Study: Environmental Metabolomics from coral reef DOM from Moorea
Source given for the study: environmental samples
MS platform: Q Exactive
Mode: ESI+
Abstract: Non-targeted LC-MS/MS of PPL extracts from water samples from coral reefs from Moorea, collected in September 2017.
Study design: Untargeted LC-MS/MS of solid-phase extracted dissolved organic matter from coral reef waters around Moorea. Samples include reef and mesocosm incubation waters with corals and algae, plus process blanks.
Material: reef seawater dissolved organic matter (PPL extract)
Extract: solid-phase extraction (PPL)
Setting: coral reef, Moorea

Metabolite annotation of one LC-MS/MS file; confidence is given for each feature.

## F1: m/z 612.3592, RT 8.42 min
99.0442, int 1000 C5H7O2+ / 89.0598, int 294 C4H9O2+ / 133.0861, int 207 C6H13O3+ / 313.1660, int 67 C16H25O6+ / 357.1918, int 60 / 81.0702, int 58 C6H9+ / 87.0442, int 54 C4H7O2+ / 99.0804, int 49 C6H11O+ / 177.1122, int 39 / 143.0704, int 31 / 153.0911, int 16 / 83.0857, int 14 / 435.2576, int 13 / 93.0697, int 13 / 107.0855, int 13 / 95.0856, int 13 / 184.0734, int 12 / 145.1020, int 12 / 105.0698, int 12 / 447.3466, int 12 / 177.0914, int 11 / 239.1476, int 10
Call: Ion C28H54NO13+, likely [M+NH4]+ of C28H50O13; structure open. Likely class: Carboxylic acids and derivatives. Confidence 0.99.

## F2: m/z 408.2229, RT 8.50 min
187.0967, int 1000 C9H15O4+ / 373.1872, int 205 C18H29O8+ / 111.0442, int 199 C6H7O2+ / 155.0704, int 196 C8H11O3+ / 115.0391, int 189 C5H7O3+ / 161.0811, int 142 C7H13O4+ / 125.0964, int 119 C8H13O+ / 115.0754, int 114 C6H11O2+ / 143.0704, int 102 C7H11O3+ / 129.0548, int 72 C6H9O3+ / 259.1542, int 62 C13H23O5+ / 97.1012, int 61 C7H13+ / 203.1281, int 60 C10H19O4+ / 249.1334, int 59 C11H21O6+ / 217.1069, int 39 / 83.0493, int 39 / 107.0854, int 37 / 189.0757, int 35 / 135.0804, int 33 / 355.1911, int 33 / 109.1011, int 30 / 391.1740, int 30
Call: Ion C18H34NO9+, likely [M+NH4]+ of C18H30O9; structure open. Likely class: Carboxylic acids and derivatives. Confidence 0.99.

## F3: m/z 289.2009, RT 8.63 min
161.0809, int 1000 C7H13O4+ / 143.0703, int 558 C7H11O3+ / 111.0441, int 493 C6H7O2+ / 111.1169, int 439 C8H15+ / 115.0754, int 363 C6H11O2+ / 129.0546, int 260 C6H9O3+ / 129.1274, int 155 C8H17O+ / 97.0648, int 59 C6H9O+ / 83.0493, int 59 C5H7O+ / 147.0652, int 48 C6H11O4+ / 101.0597, int 45 C5H9O2+ / 271.1325, int 29 / 221.1536, int 19 / 99.0805, int 17 / 239.1640, int 17 / 113.0597, int 16 / 271.1898, int 12
Call: Ion C15H29O5+, likely [M+H]+ of C15H28O5; structure open. Confidence 0.99.
Possible structures for C15H28O5 [M+H]+ (probability): O=C(O)CCCCCC(=O)OCCCCCCCCO (in silico) 9%; COC(=O)CCCCC(=O)OCCCCCCCCO (in silico) 6%; not listed 85%

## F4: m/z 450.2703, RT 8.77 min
215.1282, int 1000 C11H19O4+ / 161.0811, int 800 C7H13O4+ / 227.1281, int 647 C12H19O4+ / 111.0442, int 554 C6H7O2+ / 415.2339, int 524 C21H35O8+ / 129.0548, int 478 C6H9O3+ / 189.1124, int 474 C9H17O4+ / 143.0705, int 468 C7H11O3+ / 245.1385, int 391 C12H21O5+ / 125.0963, int 351 C8H13O+ / 201.1123, int 335 C10H17O4+ / 231.1228, int 262 C11H19O5+ / 83.0858, int 259 C6H11+ / 147.0654, int 229 C6H11O4+ / 213.1123, int 210 C11H17O4+ / 111.0806, int 208 C7H11O+ / 183.1018, int 206 C10H15O3+ / 97.1014, int 187 C7H13+ / 101.0599, int 185 C5H9O2+ / 115.0755, int 170 C6H11O2+ / 175.0968, int 158 C8H15O4+ / 157.0864, int 148 C8H13O3+
Call: Ion C21H40NO9+, likely [M+NH4]+ of C21H36O9; structure open. Confidence 0.98.

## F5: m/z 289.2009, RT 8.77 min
161.0810, int 1000 C7H13O4+ / 143.0704, int 563 C7H11O3+ / 111.0441, int 531 C6H7O2+ / 115.0754, int 384 C6H11O2+ / 129.0547, int 299 C6H9O3+ / 111.1169, int 258 C8H15+ / 129.1274, int 153 C8H17O+ / 147.0653, int 102 C6H11O4+ / 101.0598, int 79 C5H9O2+ / 83.0493, int 65 C5H7O+ / 97.0649, int 59 C6H9O+ / 271.1329, int 23 / 239.1643, int 19 / 83.0857, int 18 / 221.1536, int 18 / 106.0863, int 15 / 109.1012, int 10
Call: Ion C15H29O5+, likely [M+H]+ of C15H28O5; structure open. Confidence 0.99.
Possible structures for C15H28O5 [M+H]+ (probability): O=C(O)CCCCCC(=O)OCCCCCCCCO (in silico) 9%; COC(=O)CCCCC(=O)OCCCCCCCCO (in silico) 6%; not listed 85%

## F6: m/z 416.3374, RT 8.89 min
85.0286, int 1000 C4H5O2+ / 416.3383, int 850 C23H46NO5+ (precursor) / 207.1018, int 600 C12H15O3+ / 325.1282, int 283 / 295.1538, int 268 / 381.1920, int 257 / 293.1382, int 217 / 291.1953, int 189 / 339.2528, int 104 C20H35O4+ / 87.0442, int 97 C4H7O2+ / 237.0759, int 78 / 273.1849, int 74 / 151.0392, int 70 C8H7O3+ / 249.1122, int 65 / 81.0700, int 52 C6H9+ / 239.0906, int 51 / 83.0858, int 49 C6H11+ / 327.1721, int 48 / 107.0855, int 47 C8H11+ / 121.1012, int 44 C9H13+ / 231.1022, int 41 / 93.0701, int 38
Call: Level 3: CAR 16:0;O | C23H45NO5 | [M+H]+.

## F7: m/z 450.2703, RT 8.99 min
215.1281, int 1000 C11H19O4+ / 273.1696, int 511 C14H25O5+ / 183.1017, int 502 C10H15O3+ / 129.0547, int 430 C6H9O3+ / 111.0441, int 406 C6H7O2+ / 161.0810, int 327 C7H13O4+ / 143.0704, int 278 C7H11O3+ / 201.1121, int 226 C10H17O4+ / 147.0653, int 182 C6H11O4+ / 255.1591, int 119 C14H23O4+ / 415.2343, int 85 C21H35O8+ / 101.0598, int 81 C5H9O2+ / 115.0755, int 79 C6H11O2+ / 83.0492, int 38 / 97.0649, int 25 / 447.3468, int 24 / 153.0912, int 18 / 81.0701, int 16 / 165.0909, int 15 / 119.0853, int 14 / 107.0857, int 14 / 95.0856, int 14
Call: Ion C21H40NO9+, likely [M+NH4]+ of C21H36O9; structure open. Confidence 0.98.

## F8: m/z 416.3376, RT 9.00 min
85.0286, int 1000 C4H5O2+ / 416.3379, int 873 C23H46NO5+ (precursor) / 339.2539, int 106 C20H35O4+ / 81.0701, int 53 C6H9+ / 95.0855, int 53 C7H11+ / 237.2217, int 50 C16H29O+ / 121.1014, int 44 C9H13+ / 107.0856, int 39 / 109.1014, int 38 / 144.1022, int 34 / 109.0648, int 31 / 119.0855, int 30 / 111.0805, int 29 / 219.2117, int 29 / 135.1170, int 24 / 93.0699, int 24 / 398.2350, int 24 / 83.0859, int 23 / 133.1015, int 23 / 161.0967, int 22 / 97.0650, int 22 / 291.1950, int 22
Call: [M+H]+ of CAR 16:0;O, C23H45NO5 (rule-based lipid annotation).
